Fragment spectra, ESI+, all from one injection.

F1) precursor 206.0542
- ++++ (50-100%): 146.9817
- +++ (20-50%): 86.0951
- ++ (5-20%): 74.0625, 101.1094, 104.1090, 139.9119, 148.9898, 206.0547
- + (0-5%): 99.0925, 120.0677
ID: Ion formula C5H14NNaO4P+; adduct and structure open. Another ion of the same compound would help confirm this. Confidence 0.98. RT 1.3 min.
Peak assignments: 206.0547 C5H14NNaO4P+ (precursor); 146.9817 C2H5NaO4P+ loss of C3H9N; 86.0951 C5H12N+

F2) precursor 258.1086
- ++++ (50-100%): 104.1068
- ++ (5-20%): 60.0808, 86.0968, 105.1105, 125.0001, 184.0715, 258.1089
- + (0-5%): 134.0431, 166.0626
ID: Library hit: Glycero-3-phosphocholine; C8H21NO6P; [M]+; C[N+](C)(C)CCOP(=O)(O)OCC(O)CO. (Lipids and lipid-like molecules / Glycerophospholipids). RT 1.3 min.
Peak assignments: 258.1089 C8H21NO6P+ (precursor); 184.0715 C5H15NO4P+ loss of C3H6O2; 125.0001 C2H6O4P+; 104.1068 C5H14NO+; 86.0968 C5H12N+; 60.0808 C3H10N+

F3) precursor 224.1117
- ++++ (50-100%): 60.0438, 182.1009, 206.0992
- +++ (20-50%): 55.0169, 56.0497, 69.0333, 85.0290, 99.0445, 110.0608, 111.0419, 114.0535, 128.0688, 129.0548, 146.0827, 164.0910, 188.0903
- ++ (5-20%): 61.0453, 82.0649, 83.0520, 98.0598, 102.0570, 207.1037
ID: C8H18NO6+; most likely C8H17NO6 as [M+H]+. No structure assigned. Likely class: Organooxygen compounds. Confidence 0.97. RT 1.4 min.
Candidates for C8H17NO6 [M+H]+, with the chance of each: N-(1,3,4,5,6-pentahydroxyhexan-2-yl)acetamide, CC(=O)NC(CO)C(O)C(O)C(O)CO 45%; N-[(2S,3R,4R,5R)-2,3,4,5,6-pentahydroxyhexyl]acetamide, CC(=O)NCC(O)C(O)C(O)C(O)CO 10%; CC(=O)NC(CO)C(O)C(CO)OCO 4%; something else 41%
Peak assignments: 188.0903 C8H14NO4+ loss of 2 H2O; 182.1009 C6H16NO5+ loss of C2H2O; 164.0910 C6H14NO4+ loss of C2H4O2; 129.0548 C6H9O3+ loss of C2H9NO3; 114.0535 C5H8NO2+; 99.0445 C5H7O2+; 98.0598 C5H8NO+; 85.0290 C4H5O2+; 82.0649 C5H8N+; 69.0333 C4H5O+; 60.0438 C2H6NO+; 56.0497 C3H6N+; 55.0169 C3H3O+

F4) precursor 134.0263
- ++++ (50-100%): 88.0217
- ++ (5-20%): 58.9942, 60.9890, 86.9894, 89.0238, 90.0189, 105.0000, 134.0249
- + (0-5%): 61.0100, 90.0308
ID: Thiazolidine-4-carboxylic acid, C4H7NO2S, [M+H]+, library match (level 2). SMILES O=C(O)C1CSCN1. RT 1.4 min.
Peak assignments: 105.0000 C3H5O2S+ loss of CH3N; 88.0217 C3H6NS+ loss of CH2O2; 86.9894 C3H3OS+ loss of CH5NO; 61.0100 C2H5S+ loss of C2H3NO2; 58.9942 C2H3S+ loss of C2H5NO2

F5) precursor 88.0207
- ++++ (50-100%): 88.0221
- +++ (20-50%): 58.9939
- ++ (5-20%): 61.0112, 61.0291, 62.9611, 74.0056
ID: Ion formula C3H6NS+; adduct and structure open. Possibly formed in the source. Confidence 0.92. RT 1.5 min.
Peak assignments: 88.0221 C3H6NS+ (precursor); 74.0056 C2H4NS+ loss of CH2; 61.0112 C2H5S+ loss of HCN; 58.9939 C2H3S+ loss of CH3N

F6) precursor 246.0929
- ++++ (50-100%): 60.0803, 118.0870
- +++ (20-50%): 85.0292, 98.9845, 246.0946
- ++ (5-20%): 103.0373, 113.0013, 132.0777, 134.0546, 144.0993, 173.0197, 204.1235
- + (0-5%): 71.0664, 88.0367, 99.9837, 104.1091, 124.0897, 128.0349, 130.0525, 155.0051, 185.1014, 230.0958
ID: C8H17NNaO6+; most likely C8H17NO6 as [M+Na]+. No structure assigned. Likely class: Organooxygen compounds. Another ion of the same compound would help confirm this. Confidence 0.92. RT 1.5 min.
Peak assignments: 246.0946 C8H17NNaO6+ (precursor); 118.0870 C5H12NO2+; 85.0292 C4H5O2+; 60.0803 C3H10N+

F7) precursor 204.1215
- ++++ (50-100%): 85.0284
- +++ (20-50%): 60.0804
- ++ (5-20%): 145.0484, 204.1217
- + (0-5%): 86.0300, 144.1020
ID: Ion formula C9H18NO4+; adduct and structure open. Likely class: Carboxylic acids and derivatives. Confidence 1.00. RT 1.6 min.
Peak assignments: 204.1217 C9H18NO4+ (precursor); 145.0484 C6H9O4+ loss of C3H9N; 85.0284 C4H5O2+; 60.0804 C3H10N+

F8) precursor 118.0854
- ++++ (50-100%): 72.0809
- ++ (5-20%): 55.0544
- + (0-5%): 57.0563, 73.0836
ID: Ion formula C5H12NO2+; adduct and structure open. Likely class: Carboxylic acids and derivatives. Confidence 1.00. RT 1.6 min.
Peak assignments: 72.0809 C4H10N+ loss of CH2O2; 55.0544 C4H7+ loss of CH5NO2

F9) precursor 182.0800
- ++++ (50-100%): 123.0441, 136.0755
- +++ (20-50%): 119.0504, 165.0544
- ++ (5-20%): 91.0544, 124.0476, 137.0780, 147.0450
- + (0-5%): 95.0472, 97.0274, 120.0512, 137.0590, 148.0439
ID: Ion formula C9H12NO3+; adduct and structure open. Likely class: Carboxylic acids and derivatives. Confidence 1.00. RT 1.7 min.
Peak assignments: 165.0544 C9H9O3+ loss of NH3; 136.0755 C8H10NO+ loss of CH2O2; 123.0441 C7H7O2+ loss of C2H5NO; 91.0544 C7H7+ loss of C2H5NO3

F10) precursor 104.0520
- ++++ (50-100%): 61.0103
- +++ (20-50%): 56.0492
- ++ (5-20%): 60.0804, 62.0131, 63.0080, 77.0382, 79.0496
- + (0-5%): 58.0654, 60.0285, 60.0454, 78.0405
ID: Ion formula C4H10NS+; adduct and structure open. Possibly formed in the source. Confidence 0.96. RT 1.7 min.
Peak assignments: 61.0103 C2H5S+ loss of C2H5N; 60.0804 C3H10N+ loss of CS; 56.0492 C3H6N+ loss of CH4S

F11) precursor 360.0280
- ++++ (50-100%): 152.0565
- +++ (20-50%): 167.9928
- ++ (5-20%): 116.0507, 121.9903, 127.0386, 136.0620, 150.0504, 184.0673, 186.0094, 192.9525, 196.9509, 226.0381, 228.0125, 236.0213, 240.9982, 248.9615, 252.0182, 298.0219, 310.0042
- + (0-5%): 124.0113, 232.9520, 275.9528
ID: No confident match or formula. RT 1.9 min.

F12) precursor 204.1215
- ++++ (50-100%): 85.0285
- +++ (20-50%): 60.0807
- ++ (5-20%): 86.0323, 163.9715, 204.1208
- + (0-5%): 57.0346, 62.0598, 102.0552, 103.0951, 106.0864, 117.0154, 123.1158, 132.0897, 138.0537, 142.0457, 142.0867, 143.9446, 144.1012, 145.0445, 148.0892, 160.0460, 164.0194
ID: Ion formula C9H18NO4+; adduct and structure open. Likely class: Carboxylic acids and derivatives. Confidence 1.00. RT 2.2 min.
Peak assignments: 204.1208 C9H18NO4+ (precursor); 85.0285 C4H5O2+; 60.0807 C3H10N+

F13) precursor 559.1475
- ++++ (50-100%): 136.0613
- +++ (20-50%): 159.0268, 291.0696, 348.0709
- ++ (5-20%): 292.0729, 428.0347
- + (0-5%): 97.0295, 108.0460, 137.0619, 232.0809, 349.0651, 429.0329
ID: Ion formula C20H24N8NaO10+; adduct and structure open. Confidence 0.95. RT 3.4 min.
Candidates for C10H12N4O5 [2M+Na]+, with the chance of each: Inosine, O=c1nc[nH]c2c1ncn2C1OC(CO)C(O)C1O 30%; 2-(hydroxymethyl)-5-(2-hydroxypurin-9-yl)oxolane-3,4-diol, O=c1nc2c(c[nH]1)ncn2C1OC(CO)C(O)C1O 4%; 2-(6-hydroxypurin-9-yl)oxane-3,4,5-triol, Oc1ncnc2c1ncn2C1OCC(O)C(O)C1O 3%; something else 63%
Peak assignments: 136.0613 C5H6N5+

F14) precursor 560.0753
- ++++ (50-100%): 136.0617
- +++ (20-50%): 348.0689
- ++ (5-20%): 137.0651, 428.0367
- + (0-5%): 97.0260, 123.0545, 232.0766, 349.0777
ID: Adenosine 5'-diphosphoribose, Nc1ncnc2c1ncn2C1OC(COP(=O)(O)OP(=O)(O)OCC(O)C(O)C(O)C=O)C(O)C1O or a close isomer (C15H23N5O14P2, [M+H]+). Likely class: Purine nucleotides. Confidence 0.99. RT 3.6 min.
Candidates for C15H23N5O14P2 [M+H]+, with the chance of each: Adenosine 5'-diphosphoribose, Nc1ncnc2c1ncn2C1OC(COP(=O)(O)OP(=O)(O)OCC2OC(O)C(O)C2O)C(O)C1O 13%; something else 87%
Peak assignments: 428.0367 C10H16N5O10P2+; 136.0617 C5H6N5+

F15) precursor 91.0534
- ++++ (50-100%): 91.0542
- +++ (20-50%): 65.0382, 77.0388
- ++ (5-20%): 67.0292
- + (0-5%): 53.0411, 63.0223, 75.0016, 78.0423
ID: Ion formula C7H7+; adduct and structure open. Confidence 0.95. RT 4.0 min.
Peak assignments: 91.0542 C7H7+ (precursor); 77.0388 C6H5+ loss of CH2; 65.0382 C5H5+ loss of C2H2; 63.0223 C5H3+ loss of C2H4

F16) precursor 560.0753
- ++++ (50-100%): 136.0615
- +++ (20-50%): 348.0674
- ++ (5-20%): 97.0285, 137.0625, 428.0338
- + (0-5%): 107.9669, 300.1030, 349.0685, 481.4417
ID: Adenosine 5'-diphosphoribose, Nc1ncnc2c1ncn2C1OC(COP(=O)(O)OP(=O)(O)OCC(O)C(O)C(O)C=O)C(O)C1O or a close isomer (C15H23N5O14P2, [M+H]+). Likely class: Purine nucleotides. Confidence 0.97. RT 4.3 min.
Candidates for C15H23N5O14P2 [M+H]+, with the chance of each: Adenosine 5'-diphosphoribose, Nc1ncnc2c1ncn2C1OC(COP(=O)(O)OP(=O)(O)OCC2OC(O)C(O)C2O)C(O)C1O 13%; something else 87%
Peak assignments: 136.0615 C5H6N5+; 97.0285 C5H5O2+

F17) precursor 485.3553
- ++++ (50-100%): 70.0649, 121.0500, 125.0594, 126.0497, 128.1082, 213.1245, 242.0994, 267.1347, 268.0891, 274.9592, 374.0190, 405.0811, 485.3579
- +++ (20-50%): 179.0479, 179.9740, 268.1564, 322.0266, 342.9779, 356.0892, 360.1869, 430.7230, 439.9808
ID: No annotation. RT 4.7 min.

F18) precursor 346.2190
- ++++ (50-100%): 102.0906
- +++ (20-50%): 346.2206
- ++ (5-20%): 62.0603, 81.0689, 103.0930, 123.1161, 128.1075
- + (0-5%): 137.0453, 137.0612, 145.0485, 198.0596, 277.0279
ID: C17H32NO6+; most likely C17H31NO6 as [M+H]+. No structure assigned. Confidence 0.97. RT 4.8 min.
Candidates for C17H31NO6 [M+H]+, with the chance of each: CC1(C)CC(OC(=O)CCC(=O)OCCO)CC(C)(C)N1CCO (in silico) 16%; CC1(C)CC(OCCOC(=O)CCC(=O)O)CC(C)(C)N1CCO (in silico) 5%; something else 79%
Peak assignments: 346.2206 C17H32NO6+ (precursor); 128.1075 C7H14NO+; 123.1161 C9H15+; 102.0906 C5H12NO+; 81.0689 C6H9+; 62.0603 C2H8NO+

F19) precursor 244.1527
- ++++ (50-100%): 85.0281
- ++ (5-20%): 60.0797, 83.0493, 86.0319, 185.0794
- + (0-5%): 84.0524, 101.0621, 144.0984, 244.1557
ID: Ion formula C12H22NO4+; adduct and structure open. Likely class: Fatty Acyls. Confidence 1.00. RT 5.0 min.
Peak assignments: 244.1557 C12H22NO4+ (precursor); 185.0794 C9H13O4+ loss of C3H9N; 85.0281 C4H5O2+; 83.0493 C5H7O+; 60.0797 C3H10N+

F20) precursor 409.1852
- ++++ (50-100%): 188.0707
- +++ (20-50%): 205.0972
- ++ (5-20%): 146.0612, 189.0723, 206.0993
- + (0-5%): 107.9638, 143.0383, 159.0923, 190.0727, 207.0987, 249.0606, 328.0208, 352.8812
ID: Ion formula C22H25N4O4+; adduct and structure open. Confidence 0.99. RT 5.2 min.
Candidates for C11H12N2O2 [2M+H]+, with the chance of each: Tryptophan, NC(Cc1c[nH]c2ccccc12)C(=O)O 30%; something else 70%
Peak assignments: 249.0606 C10H9N4O4+; 205.0972 C11H13N2O2+; 188.0707 C11H10NO2+

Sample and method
Organism listed for the study: Homo sapiens
Acquired on: 6545 Q-TOF LC/MS
Data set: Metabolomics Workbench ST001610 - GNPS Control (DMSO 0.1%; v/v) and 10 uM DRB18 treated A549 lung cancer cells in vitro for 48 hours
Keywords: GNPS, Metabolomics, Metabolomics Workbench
